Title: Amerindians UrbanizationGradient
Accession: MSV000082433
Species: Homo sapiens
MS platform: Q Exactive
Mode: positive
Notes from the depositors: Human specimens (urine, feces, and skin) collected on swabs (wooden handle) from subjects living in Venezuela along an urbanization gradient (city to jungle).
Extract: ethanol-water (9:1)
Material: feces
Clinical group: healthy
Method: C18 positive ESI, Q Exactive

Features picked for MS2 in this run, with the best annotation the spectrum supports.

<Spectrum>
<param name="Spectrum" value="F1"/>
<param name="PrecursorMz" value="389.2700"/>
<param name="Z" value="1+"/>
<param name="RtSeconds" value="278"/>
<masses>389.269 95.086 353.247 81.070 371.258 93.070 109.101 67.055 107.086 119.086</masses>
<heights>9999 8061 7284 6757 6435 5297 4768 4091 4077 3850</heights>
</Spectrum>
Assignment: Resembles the [M+H-2H2O]+ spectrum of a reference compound (CC1CCC2(CO)C(C(=O)O)=CCCC2C1(C)CCC(CO)CCO, m/z 319.2268); the precursor differs by +C4H6O. (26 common, 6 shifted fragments) Ion formula C24H37O4+. Treat the relationship as a lead only.
Peaks:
- 67.055 C5H7+
- 81.070 C6H9+
- 93.070 C7H9+
- 95.086 C7H11+
- 107.086 C8H11+
- 109.101 C8H13+
- 119.086 C9H11+
- 353.247 C24H33O2+ (2 H2O lost)
- 371.258 C24H35O3+ (H2O lost)
- 389.269 C24H37O4+ precursor

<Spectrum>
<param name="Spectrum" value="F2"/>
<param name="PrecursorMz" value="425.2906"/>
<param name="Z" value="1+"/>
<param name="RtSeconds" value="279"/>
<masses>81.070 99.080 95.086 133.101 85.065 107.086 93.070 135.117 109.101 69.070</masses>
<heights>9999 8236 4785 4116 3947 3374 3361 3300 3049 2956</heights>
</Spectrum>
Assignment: Likely formula C24H40O6 ([M+H]+, ion C24H41O6+).
Ranked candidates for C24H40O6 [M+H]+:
- muqubilone, CC(=O)CCCC(C)(C)C(=O)CCC(C)=CCCC1(C)CCC(C(C)C(=O)O)OO1 23%
- CCC1C(CCCCCCC2(C)CC(C)(CC(=O)O)OO2)C2C(O)C(O)C=C(C)C12 4%
- none of these 73%
Peaks:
- 69.070 C5H9+
- 81.070 C6H9+
- 85.065 C5H9O+
- 93.070 C7H9+
- 95.086 C7H11+
- 99.080 C6H11O+
- 107.086 C8H11+
- 109.101 C8H13+

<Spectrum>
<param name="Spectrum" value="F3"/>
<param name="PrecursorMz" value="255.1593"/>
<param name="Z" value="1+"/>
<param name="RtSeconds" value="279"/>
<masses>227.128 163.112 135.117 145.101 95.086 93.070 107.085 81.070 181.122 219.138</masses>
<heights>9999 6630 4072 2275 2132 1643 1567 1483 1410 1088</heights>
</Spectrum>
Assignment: Composition C14H23O4+; not identified further.
Peaks:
- 81.070 C6H9+ (C8H14O4 lost)
- 93.070 C7H9+ (C7H14O4 lost)
- 95.086 C7H11+ (C7H12O4 lost)
- 107.085 C8H11+ (C6H12O4 lost)
- 145.101 C11H13+ (C3H10O4 lost)
- 163.112 C11H15O+ (C3H8O3 lost)
- 181.122 C11H17O2+ (C3H6O2 lost)
- 219.138 C14H19O2+ (2 H2O lost)
- 227.128 C12H19O4+ (C2H4 lost)

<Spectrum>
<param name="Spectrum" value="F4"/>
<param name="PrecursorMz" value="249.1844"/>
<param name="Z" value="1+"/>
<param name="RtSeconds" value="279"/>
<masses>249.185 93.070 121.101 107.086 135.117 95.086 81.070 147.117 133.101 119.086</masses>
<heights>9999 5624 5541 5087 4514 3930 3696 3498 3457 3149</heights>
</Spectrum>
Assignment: Composition C16H25O2+; not identified further.
Peaks:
- 81.070 C6H9+ (C10H16O2 lost)
- 93.070 C7H9+ (C9H16O2 lost)
- 95.086 C7H11+ (C9H14O2 lost)
- 107.086 C8H11+ (C8H14O2 lost)
- 119.086 C9H11+ (C7H14O2 lost)
- 147.117 C11H15+ (C5H10O2 lost)
- 249.185 C16H25O2+ precursor

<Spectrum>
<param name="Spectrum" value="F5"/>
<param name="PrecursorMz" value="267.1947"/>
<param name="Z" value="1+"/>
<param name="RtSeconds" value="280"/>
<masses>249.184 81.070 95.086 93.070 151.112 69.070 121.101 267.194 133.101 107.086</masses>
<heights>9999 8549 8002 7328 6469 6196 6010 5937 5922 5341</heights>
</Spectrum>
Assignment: Level 3: related to FA 18:3;O, with -C2H4 (-28.0313 Da). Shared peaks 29, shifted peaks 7. Ion C16H27O3+, neutral C16H26O3. Suggests C2H4 fewer (chain two carbons shorter). Treat the relationship as a lead only.
Peaks:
- 69.070 C5H9+ (C11H18O3 lost)
- 81.070 C6H9+ (C10H18O3 lost)
- 93.070 C7H9+ (C9H18O3 lost)
- 95.086 C7H11+ (C9H16O3 lost)
- 107.086 C8H11+ (C8H16O3 lost)
- 151.112 C10H15O+ (C6H12O2 lost)
- 249.184 C16H25O2+ (H2O lost)
- 267.194 C16H27O3+ precursor

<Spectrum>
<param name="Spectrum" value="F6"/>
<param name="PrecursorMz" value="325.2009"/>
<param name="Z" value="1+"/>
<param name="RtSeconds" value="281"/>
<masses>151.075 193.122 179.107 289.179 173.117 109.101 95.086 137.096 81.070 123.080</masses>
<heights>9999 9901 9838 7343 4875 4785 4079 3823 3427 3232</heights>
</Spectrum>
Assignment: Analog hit: FA 18:2;O3 | [M+H-2H2O]+ | delta +31.9898 | +O2. 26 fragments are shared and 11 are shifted. Ion formula C18H29O5+. The formula is firmer than the structure.
Peaks:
- 81.070 C6H9+
- 95.086 C7H11+
- 109.101 C8H13+
- 123.080 C8H11O+
- 137.096 C9H13O+ (C9H16O4 lost)
- 151.075 C9H11O2+ (C9H18O3 lost)
- 179.107 C11H15O2+ (C7H14O3 lost)
- 193.122 C12H17O2+ (C6H12O3 lost)
- 289.179 C18H25O3+ (2 H2O lost)

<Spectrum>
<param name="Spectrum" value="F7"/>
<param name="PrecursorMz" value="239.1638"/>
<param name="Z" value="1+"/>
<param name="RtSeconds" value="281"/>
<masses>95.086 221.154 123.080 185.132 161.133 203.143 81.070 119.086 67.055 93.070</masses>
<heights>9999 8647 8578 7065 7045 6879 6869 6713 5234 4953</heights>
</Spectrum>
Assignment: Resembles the [M+H-H2O]+ spectrum of 5-hydroxyculmorin (CC1(C)C(O)CCC2(C)C3C(O)CC2(C)C(O)C31, m/z 237.1849); the precursor differs by +O -CH2. 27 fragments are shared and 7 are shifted. Ion formula C14H23O3+. The formula is firmer than the structure.
Peaks:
- 67.055 C5H7+ (C9H16O3 lost)
- 81.070 C6H9+ (C8H14O3 lost)
- 93.070 C7H9+ (C7H14O3 lost)
- 95.086 C7H11+ (C7H12O3 lost)
- 119.086 C9H11+ (C5H12O3 lost)
- 123.080 C8H11O+ (C6H12O2 lost)
- 161.133 C12H17+ (C2H6O3 lost)
- 203.143 C14H19O+ (2 H2O lost)
- 221.154 C14H21O2+ (H2O lost)

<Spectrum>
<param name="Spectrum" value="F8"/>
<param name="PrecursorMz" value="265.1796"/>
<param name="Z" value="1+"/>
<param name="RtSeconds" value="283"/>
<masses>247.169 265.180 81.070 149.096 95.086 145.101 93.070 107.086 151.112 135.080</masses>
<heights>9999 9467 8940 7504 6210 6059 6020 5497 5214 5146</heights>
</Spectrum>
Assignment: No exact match. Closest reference: FA 18:2;O3 ([M+H-2H2O]+ 293.2111), shifted by -28.0313 (-C2H4). 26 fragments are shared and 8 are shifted. That gives C16H25O3+. The formula is firmer than the structure.
Peaks:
- 81.070 C6H9+ (C10H16O3 lost)
- 93.070 C7H9+ (C9H16O3 lost)
- 95.086 C7H11+ (C9H14O3 lost)
- 107.086 C8H11+ (C8H14O3 lost)
- 135.080 C9H11O+ (C7H14O2 lost)
- 145.101 C11H13+ (C5H12O3 lost)
- 149.096 C10H13O+ (C6H12O2 lost)
- 151.112 C10H15O+ (C6H10O2 lost)
- 247.169 C16H23O2+ (H2O lost)
- 265.180 C16H25O3+ precursor

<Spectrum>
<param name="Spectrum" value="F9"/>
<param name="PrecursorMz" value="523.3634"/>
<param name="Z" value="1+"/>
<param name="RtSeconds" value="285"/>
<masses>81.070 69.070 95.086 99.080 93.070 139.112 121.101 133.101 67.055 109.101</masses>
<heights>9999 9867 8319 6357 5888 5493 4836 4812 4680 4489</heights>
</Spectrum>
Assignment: Tentative composition C30H51O7+. Another ion of the same compound would help confirm this.
Peaks:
- 67.055 C5H7+
- 69.070 C5H9+
- 81.070 C6H9+
- 93.070 C7H9+
- 95.086 C7H11+
- 99.080 C6H11O+
- 109.101 C8H13+
- 139.112 C9H15O+

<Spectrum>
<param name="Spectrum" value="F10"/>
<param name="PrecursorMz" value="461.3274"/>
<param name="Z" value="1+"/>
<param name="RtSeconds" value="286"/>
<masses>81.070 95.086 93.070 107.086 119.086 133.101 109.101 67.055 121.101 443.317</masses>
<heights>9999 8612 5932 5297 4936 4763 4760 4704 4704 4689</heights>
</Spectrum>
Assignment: Level 3: related to the [M+H-H2O]+ ion of alisol A 24-acetate, CC(=O)OC(C(O)CC(C)C1=C2CC(O)C3C4(C)CCC(=O)C(C)(C)C4CCC3(C)C2(C)CC1)C(C)(C)O, with -C4H6 (-54.0470 Da). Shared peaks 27, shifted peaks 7. Ion formula C28H45O5+. Treat the relationship as a lead only.
Peaks:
- 67.055 C5H7+
- 81.070 C6H9+
- 93.070 C7H9+
- 95.086 C7H11+
- 107.086 C8H11+
- 109.101 C8H13+
- 119.086 C9H11+

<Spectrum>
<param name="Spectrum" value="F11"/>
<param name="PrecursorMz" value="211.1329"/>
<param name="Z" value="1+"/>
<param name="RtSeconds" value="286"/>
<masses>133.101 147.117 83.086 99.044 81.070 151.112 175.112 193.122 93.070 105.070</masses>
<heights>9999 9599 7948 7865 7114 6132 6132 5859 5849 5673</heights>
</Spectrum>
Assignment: Composition C12H19O3+; not identified further.
Peaks:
- 81.070 C6H9+ (C6H10O3 lost)
- 83.086 C6H11+ (C6H8O3 lost)
- 93.070 C7H9+ (C5H10O3 lost)
- 99.044 C5H7O2+ (C7H12O lost)
- 105.070 C8H9+ (C4H10O3 lost)
- 147.117 C11H15+ (CH2O2 + H2O lost)
- 151.112 C10H15O+ (C2H4O2 lost)
- 175.112 C12H15O+ (2 H2O lost)
- 193.122 C12H17O2+ (H2O lost)

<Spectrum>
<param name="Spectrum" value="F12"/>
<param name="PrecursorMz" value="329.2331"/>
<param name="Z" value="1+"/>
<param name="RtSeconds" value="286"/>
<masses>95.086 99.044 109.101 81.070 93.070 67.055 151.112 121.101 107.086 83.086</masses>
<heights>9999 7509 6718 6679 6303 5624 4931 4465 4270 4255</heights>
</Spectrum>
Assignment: Level 3: related to FA 18:1;O2, with +O -H2 (+13.9793 Da). (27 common, 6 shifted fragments) That gives C18H32O5 ([M+H]+). Suggests CH2 oxidized to a carbonyl. The formula is firmer than the structure.
Peaks:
- 67.055 C5H7+
- 81.070 C6H9+
- 83.086 C6H11+
- 93.070 C7H9+
- 95.086 C7H11+
- 99.044 C5H7O2+
- 107.086 C8H11+
- 109.101 C8H13+
- 151.112 C10H15O+ (C8H18O4 lost)

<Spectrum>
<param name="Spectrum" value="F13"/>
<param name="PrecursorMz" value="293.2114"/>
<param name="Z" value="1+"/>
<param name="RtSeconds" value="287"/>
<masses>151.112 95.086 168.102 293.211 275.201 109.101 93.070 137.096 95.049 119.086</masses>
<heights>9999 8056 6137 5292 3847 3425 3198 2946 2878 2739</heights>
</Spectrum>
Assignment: Composition C18H29O3+; not identified further. Likely class: Fatty Acyls.
Peaks:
- 93.070 C7H9+
- 95.049 C6H7O+ (C12H22O2 lost)
- 95.086 C7H11+ (C11H18O3 lost)
- 109.101 C8H13+ (C10H16O3 lost)
- 119.086 C9H11+ (C9H18O3 lost)
- 137.096 C9H13O+ (C9H16O2 lost)
- 151.112 C10H15O+ (C8H14O2 lost)
- 275.201 C18H27O2+ (H2O lost)
- 293.211 C18H29O3+ precursor

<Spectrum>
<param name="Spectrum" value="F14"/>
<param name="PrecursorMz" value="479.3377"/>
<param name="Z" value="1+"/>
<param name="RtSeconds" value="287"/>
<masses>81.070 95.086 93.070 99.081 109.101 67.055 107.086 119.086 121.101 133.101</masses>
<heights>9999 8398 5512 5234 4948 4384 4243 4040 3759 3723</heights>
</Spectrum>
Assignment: Likely formula C28H46O6 ([M+H]+, ion C28H47O6+).
Peaks:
- 67.055 C5H7+
- 81.070 C6H9+
- 93.070 C7H9+
- 95.086 C7H11+
- 99.081 C6H11O+
- 107.086 C8H11+
- 109.101 C8H13+
- 119.086 C9H11+

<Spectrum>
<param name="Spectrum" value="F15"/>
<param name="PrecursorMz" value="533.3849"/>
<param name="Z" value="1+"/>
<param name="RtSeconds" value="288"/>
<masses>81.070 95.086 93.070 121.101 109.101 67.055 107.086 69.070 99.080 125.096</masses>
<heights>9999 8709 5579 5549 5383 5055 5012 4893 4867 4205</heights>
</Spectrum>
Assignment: Composition C32H53O6+; not identified further.
Peaks:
- 67.055 C5H7+
- 69.070 C5H9+
- 81.070 C6H9+
- 93.070 C7H9+
- 95.086 C7H11+
- 99.080 C6H11O+
- 107.086 C8H11+
- 109.101 C8H13+
- 125.096 C8H13O+

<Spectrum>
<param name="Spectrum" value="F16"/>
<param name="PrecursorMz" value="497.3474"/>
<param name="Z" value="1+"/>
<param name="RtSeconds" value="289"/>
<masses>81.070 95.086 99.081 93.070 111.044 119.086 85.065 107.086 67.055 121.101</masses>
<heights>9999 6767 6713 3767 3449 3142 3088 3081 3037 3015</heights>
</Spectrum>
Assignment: Tentative composition C28H49O7+. Another ion of the same compound would help confirm this.
Peaks:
- 67.055 C5H7+
- 81.070 C6H9+
- 85.065 C5H9O+
- 93.070 C7H9+
- 95.086 C7H11+
- 99.081 C6H11O+
- 107.086 C8H11+
- 111.044 C6H7O2+
- 119.086 C9H11+

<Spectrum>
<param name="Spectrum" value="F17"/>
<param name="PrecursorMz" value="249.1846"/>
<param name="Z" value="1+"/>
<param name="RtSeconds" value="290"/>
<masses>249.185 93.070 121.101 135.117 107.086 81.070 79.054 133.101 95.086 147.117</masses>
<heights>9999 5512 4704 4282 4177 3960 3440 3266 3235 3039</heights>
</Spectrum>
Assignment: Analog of FA 18:4; mass difference -28.0313, -C2H4. 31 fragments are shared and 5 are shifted. Ion C16H25O2+, neutral C16H24O2. Reads as C2H4 fewer (chain two carbons shorter). The formula is firmer than the structure.
Peaks:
- 79.054 C6H7+ (C10H18O2 lost)
- 81.070 C6H9+ (C10H16O2 lost)
- 93.070 C7H9+ (C9H16O2 lost)
- 95.086 C7H11+ (C9H14O2 lost)
- 107.086 C8H11+ (C8H14O2 lost)
- 147.117 C11H15+ (C5H10O2 lost)
- 249.185 C16H25O2+ precursor

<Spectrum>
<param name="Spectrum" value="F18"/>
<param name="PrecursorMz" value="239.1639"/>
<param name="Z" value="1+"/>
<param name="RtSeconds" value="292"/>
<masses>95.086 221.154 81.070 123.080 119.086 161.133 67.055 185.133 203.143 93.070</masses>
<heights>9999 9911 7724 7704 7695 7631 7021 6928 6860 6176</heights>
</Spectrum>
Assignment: Composition C14H23O3+; not identified further.
Peaks:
- 67.055 C5H7+ (C9H16O3 lost)
- 81.070 C6H9+ (C8H14O3 lost)
- 93.070 C7H9+ (C7H14O3 lost)
- 95.086 C7H11+ (C7H12O3 lost)
- 119.086 C9H11+ (C5H12O3 lost)
- 123.080 C8H11O+ (C6H12O2 lost)
- 161.133 C12H17+ (C2H6O3 lost)
- 185.133 C14H17+ (3 H2O lost)
- 203.143 C14H19O+ (2 H2O lost)
- 221.154 C14H21O2+ (H2O lost)

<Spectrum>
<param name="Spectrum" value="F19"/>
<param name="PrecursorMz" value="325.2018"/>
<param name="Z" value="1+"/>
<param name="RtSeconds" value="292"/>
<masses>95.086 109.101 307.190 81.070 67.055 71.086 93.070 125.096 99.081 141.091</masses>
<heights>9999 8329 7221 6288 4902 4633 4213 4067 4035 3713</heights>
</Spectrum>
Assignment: Composition C18H29O5+; not identified further.
Peaks:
- 67.055 C5H7+
- 71.086 C5H11+
- 81.070 C6H9+
- 93.070 C7H9+
- 95.086 C7H11+
- 99.081 C6H11O+
- 109.101 C8H13+
- 125.096 C8H13O+
- 141.091 C8H13O2+ (C10H16O3 lost)
- 307.190 C18H27O4+ (H2O lost)

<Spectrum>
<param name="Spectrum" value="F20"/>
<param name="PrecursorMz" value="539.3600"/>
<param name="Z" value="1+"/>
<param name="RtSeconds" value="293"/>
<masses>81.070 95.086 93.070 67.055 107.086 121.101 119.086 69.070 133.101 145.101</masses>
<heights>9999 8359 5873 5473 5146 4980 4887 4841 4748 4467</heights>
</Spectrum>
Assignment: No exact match. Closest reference: Ecdysterone, CC(C)(O)CCC(O)C(C)(O)C1CCC2(O)C3=CC(=O)C4CC(O)C(O)CC4(C)C3CCC12C ([M+H]+ 481.3160), shifted by +58.0419 (+C3H6O). (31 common, 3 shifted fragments) Ion C30H51O8+, neutral C30H50O8. Treat the relationship as a lead only.
Peaks:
- 67.055 C5H7+
- 69.070 C5H9+
- 81.070 C6H9+
- 93.070 C7H9+
- 95.086 C7H11+
- 107.086 C8H11+
- 119.086 C9H11+
- 145.101 C11H13+

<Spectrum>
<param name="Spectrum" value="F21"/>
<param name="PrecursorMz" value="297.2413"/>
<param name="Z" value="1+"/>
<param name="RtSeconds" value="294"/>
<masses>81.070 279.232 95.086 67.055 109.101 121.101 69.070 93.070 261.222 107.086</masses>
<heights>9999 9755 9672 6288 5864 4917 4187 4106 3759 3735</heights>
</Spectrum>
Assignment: Composition C18H33O3+; not identified further.
Peaks:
- 67.055 C5H7+
- 69.070 C5H9+
- 81.070 C6H9+
- 93.070 C7H9+
- 95.086 C7H11+
- 107.086 C8H11+ (C10H22O3 lost)
- 109.101 C8H13+ (C10H20O3 lost)
- 261.222 C18H29O+ (2 H2O lost)
- 279.232 C18H31O2+ (H2O lost)

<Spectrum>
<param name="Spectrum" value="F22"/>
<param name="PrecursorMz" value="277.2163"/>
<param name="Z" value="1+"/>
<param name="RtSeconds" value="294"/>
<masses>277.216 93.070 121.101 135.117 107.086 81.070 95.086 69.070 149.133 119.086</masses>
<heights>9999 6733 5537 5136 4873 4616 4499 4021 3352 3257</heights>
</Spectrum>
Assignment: Composition C18H29O2+; not identified further.
Peaks:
- 69.070 C5H9+
- 81.070 C6H9+ (C12H20O2 lost)
- 93.070 C7H9+ (C11H20O2 lost)
- 95.086 C7H11+ (C11H18O2 lost)
- 107.086 C8H11+ (C10H18O2 lost)
- 119.086 C9H11+ (C9H18O2 lost)
- 149.133 C11H17+ (C7H12O2 lost)
- 277.216 C18H29O2+ precursor

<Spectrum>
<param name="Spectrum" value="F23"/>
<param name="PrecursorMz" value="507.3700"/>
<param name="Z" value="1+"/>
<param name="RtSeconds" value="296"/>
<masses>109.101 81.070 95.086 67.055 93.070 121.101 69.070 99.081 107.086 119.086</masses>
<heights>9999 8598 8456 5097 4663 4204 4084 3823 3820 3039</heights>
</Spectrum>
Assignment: Composition C30H51O6+; not identified further.
Peaks:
- 67.055 C5H7+
- 69.070 C5H9+
- 81.070 C6H9+
- 93.070 C7H9+
- 95.086 C7H11+
- 99.081 C6H11O+
- 107.086 C8H11+
- 109.101 C8H13+
- 119.086 C9H11+

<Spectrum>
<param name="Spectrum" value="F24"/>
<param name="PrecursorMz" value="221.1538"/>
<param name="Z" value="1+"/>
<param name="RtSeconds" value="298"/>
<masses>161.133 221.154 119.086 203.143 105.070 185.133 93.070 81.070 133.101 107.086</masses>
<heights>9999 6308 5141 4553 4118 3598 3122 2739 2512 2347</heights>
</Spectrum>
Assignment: Level 3: related to the [M+H-H2O]+ ion of Walleminone, C=C1CC(O)C(O)C(C)C(=O)CC2C1CC2(C)C, with -CH2 (-14.0157 Da). (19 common, 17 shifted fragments) That gives C14H21O2+. The formula is firmer than the structure.
Peaks:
- 81.070 C6H9+ (C8H12O2 lost)
- 93.070 C7H9+ (C7H12O2 lost)
- 105.070 C8H9+ (C6H12O2 lost)
- 107.086 C8H11+ (C6H10O2 lost)
- 119.086 C9H11+ (C5H10O2 lost)
- 161.133 C12H17+ (C2H4O2 lost)
- 185.133 C14H17+ (2 H2O lost)
- 203.143 C14H19O+ (H2O lost)
- 221.154 C14H21O2+ precursor

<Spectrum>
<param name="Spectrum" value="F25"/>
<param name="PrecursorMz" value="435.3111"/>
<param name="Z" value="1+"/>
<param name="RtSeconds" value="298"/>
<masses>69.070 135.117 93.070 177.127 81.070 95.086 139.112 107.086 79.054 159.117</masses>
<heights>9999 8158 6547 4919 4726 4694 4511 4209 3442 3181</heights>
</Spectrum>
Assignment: Composition C26H43O5+; not identified further.
Peaks:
- 69.070 C5H9+
- 79.054 C6H7+
- 81.070 C6H9+
- 93.070 C7H9+
- 95.086 C7H11+
- 107.086 C8H11+
- 139.112 C9H15O+
- 159.117 C12H15+
- 177.127 C12H17O+

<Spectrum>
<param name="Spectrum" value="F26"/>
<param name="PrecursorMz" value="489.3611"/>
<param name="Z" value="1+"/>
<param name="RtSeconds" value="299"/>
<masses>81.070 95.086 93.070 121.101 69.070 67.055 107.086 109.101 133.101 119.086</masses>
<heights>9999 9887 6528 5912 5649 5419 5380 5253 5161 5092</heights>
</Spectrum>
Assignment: Composition C30H49O5+; not identified further.
Peaks:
- 67.055 C5H7+
- 69.070 C5H9+
- 81.070 C6H9+
- 93.070 C7H9+
- 95.086 C7H11+
- 107.086 C8H11+
- 109.101 C8H13+
- 119.086 C9H11+

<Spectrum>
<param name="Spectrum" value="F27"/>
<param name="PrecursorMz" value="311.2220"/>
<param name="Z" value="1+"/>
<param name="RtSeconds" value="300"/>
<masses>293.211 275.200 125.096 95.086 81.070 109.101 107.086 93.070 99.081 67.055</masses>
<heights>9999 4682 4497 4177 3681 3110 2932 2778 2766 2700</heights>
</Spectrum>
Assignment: Composition C18H31O4+; not identified further. Likely class: Fatty Acyls.
Peaks:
- 67.055 C5H7+
- 81.070 C6H9+
- 93.070 C7H9+
- 95.086 C7H11+
- 99.081 C6H11O+
- 107.086 C8H11+
- 109.101 C8H13+
- 125.096 C8H13O+ (C10H18O3 lost)
- 275.200 C18H27O2+ (2 H2O lost)
- 293.211 C18H29O3+ (H2O lost)

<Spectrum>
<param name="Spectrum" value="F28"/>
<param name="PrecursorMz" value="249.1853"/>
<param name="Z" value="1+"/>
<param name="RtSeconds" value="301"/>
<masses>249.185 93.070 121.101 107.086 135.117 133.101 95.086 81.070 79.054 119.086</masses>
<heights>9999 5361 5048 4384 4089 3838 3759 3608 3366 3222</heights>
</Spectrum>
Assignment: Composition C16H25O2+; not identified further.
Peaks:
- 79.054 C6H7+ (C10H18O2 lost)
- 81.070 C6H9+ (C10H16O2 lost)
- 93.070 C7H9+ (C9H16O2 lost)
- 95.086 C7H11+ (C9H14O2 lost)
- 107.086 C8H11+ (C8H14O2 lost)
- 119.086 C9H11+ (C7H14O2 lost)
- 249.185 C16H25O2+ precursor

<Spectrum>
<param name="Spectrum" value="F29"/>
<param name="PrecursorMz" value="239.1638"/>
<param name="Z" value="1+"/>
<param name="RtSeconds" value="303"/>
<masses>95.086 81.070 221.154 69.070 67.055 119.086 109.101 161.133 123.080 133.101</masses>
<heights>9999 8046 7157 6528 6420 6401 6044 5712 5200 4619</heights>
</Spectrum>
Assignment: Composition C14H23O3+; not identified further.
Peaks:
- 67.055 C5H7+ (C9H16O3 lost)
- 69.070 C5H9+ (C9H14O3 lost)
- 81.070 C6H9+ (C8H14O3 lost)
- 95.086 C7H11+ (C7H12O3 lost)
- 109.101 C8H13+ (C6H10O3 lost)
- 119.086 C9H11+ (C5H12O3 lost)
- 123.080 C8H11O+ (C6H12O2 lost)
- 161.133 C12H17+ (C2H6O3 lost)
- 221.154 C14H21O2+ (H2O lost)

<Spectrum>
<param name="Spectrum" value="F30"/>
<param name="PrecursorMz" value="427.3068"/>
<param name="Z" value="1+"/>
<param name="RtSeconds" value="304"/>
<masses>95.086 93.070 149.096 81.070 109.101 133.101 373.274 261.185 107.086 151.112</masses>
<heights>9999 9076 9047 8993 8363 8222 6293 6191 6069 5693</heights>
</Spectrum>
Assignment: C24H43O6+ fits the precursor and fragments; [M+H]+ of C24H42O6. Structure not assigned.
Peaks:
- 81.070 C6H9+
- 93.070 C7H9+
- 95.086 C7H11+
- 107.086 C8H11+
- 109.101 C8H13+
- 149.096 C10H13O+
- 151.112 C10H15O+
- 373.274 C24H37O3+ (3 H2O lost)

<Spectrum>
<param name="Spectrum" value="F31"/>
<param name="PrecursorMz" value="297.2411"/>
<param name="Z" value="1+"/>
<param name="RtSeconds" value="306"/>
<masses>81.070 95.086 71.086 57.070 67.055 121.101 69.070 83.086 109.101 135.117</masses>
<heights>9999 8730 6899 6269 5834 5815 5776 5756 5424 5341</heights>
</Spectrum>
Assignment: Composition C18H33O3+; not identified further.
Peaks:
- 57.070 C4H9+
- 67.055 C5H7+
- 69.070 C5H9+
- 71.086 C5H11+
- 81.070 C6H9+
- 83.086 C6H11+
- 95.086 C7H11+
- 109.101 C8H13+ (C10H20O3 lost)

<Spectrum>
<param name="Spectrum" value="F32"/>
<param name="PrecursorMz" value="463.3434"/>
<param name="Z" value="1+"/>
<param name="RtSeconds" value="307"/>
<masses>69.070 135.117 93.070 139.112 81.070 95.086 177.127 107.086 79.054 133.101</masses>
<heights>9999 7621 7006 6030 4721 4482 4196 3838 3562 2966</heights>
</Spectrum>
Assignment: Composition C28H47O5+; not identified further.
Peaks:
- 69.070 C5H9+
- 79.054 C6H7+
- 81.070 C6H9+
- 93.070 C7H9+
- 95.086 C7H11+
- 107.086 C8H11+
- 139.112 C9H15O+
- 177.127 C12H17O+

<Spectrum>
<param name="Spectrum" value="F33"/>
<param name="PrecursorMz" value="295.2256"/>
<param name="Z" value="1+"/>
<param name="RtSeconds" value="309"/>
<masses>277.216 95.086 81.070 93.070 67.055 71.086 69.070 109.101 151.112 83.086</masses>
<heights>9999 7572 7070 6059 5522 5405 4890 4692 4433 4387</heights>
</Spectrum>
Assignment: Composition C18H31O3+; not identified further.
Peaks:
- 67.055 C5H7+
- 69.070 C5H9+
- 71.086 C5H11+
- 81.070 C6H9+
- 83.086 C6H11+
- 93.070 C7H9+
- 95.086 C7H11+
- 109.101 C8H13+ (C10H18O3 lost)
- 151.112 C10H15O+ (C8H16O2 lost)
- 277.216 C18H29O2+ (H2O lost)

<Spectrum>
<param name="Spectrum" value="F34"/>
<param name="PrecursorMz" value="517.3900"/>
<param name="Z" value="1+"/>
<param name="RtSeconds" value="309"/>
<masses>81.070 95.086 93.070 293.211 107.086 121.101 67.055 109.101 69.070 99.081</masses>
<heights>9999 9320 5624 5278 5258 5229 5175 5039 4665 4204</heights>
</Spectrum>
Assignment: Composition C32H53O5+; not identified further.
Peaks:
- 67.055 C5H7+
- 69.070 C5H9+
- 81.070 C6H9+
- 93.070 C7H9+
- 95.086 C7H11+
- 99.081 C6H11O+
- 107.086 C8H11+
- 109.101 C8H13+
- 293.211 C18H29O3+

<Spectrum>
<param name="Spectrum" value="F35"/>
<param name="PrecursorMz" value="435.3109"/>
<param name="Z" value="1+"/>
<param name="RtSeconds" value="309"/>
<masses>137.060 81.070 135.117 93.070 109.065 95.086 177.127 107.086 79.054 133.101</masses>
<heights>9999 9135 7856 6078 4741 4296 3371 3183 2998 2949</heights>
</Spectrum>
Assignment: Tentative composition C26H43O5+.
Peaks:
- 79.054 C6H7+
- 81.070 C6H9+
- 93.070 C7H9+
- 95.086 C7H11+
- 107.086 C8H11+
- 109.065 C7H9O+
- 137.060 C8H9O2+
- 177.127 C12H17O+

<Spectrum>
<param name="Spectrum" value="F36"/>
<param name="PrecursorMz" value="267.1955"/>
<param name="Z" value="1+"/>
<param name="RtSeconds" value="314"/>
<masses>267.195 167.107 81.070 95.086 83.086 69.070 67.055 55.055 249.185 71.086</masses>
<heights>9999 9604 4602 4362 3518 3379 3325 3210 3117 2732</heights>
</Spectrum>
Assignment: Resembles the [M+H-H2O]+ spectrum of FA 18:3;O2 (m/z 293.2111); the precursor differs by -C2H2. 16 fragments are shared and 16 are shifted. Ion formula C16H27O3+. The link is tentative.
Peaks:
- 55.055 C4H7+
- 67.055 C5H7+
- 69.070 C5H9+ (C11H18O3 lost)
- 71.086 C5H11+ (C11H16O3 lost)
- 81.070 C6H9+ (C10H18O3 lost)
- 83.086 C6H11+ (C10H16O3 lost)
- 95.086 C7H11+ (C9H16O3 lost)
- 249.185 C16H25O2+ (H2O lost)
- 267.195 C16H27O3+ precursor

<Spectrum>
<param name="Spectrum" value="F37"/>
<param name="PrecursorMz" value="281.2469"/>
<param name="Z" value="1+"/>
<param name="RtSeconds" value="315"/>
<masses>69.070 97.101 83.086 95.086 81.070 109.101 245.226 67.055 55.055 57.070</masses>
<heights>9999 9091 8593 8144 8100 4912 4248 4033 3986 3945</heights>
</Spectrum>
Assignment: Composition C18H33O2+; not identified further. Likely class: Fatty Acyls.
Peaks:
- 55.055 C4H7+
- 57.070 C4H9+
- 67.055 C5H7+
- 69.070 C5H9+
- 81.070 C6H9+
- 83.086 C6H11+ (C12H22O2 lost)
- 95.086 C7H11+ (C11H22O2 lost)
- 97.101 C7H13+ (C11H20O2 lost)
- 109.101 C8H13+ (C10H20O2 lost)
- 245.226 C18H29+ (2 H2O lost)

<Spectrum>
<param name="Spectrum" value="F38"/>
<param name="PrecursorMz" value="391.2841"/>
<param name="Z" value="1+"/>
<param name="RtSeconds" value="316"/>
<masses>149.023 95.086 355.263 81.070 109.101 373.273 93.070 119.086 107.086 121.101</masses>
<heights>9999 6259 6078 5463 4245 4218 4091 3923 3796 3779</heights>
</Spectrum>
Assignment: Composition C24H39O4+; not identified further. Likely class: Steroids and steroid derivatives.
Peaks:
- 81.070 C6H9+
- 93.070 C7H9+
- 95.086 C7H11+
- 107.086 C8H11+
- 109.101 C8H13+
- 119.086 C9H11+
- 149.023 C8H5O3+
- 355.263 C24H35O2+ (2 H2O lost)
- 373.273 C24H37O3+ (H2O lost)
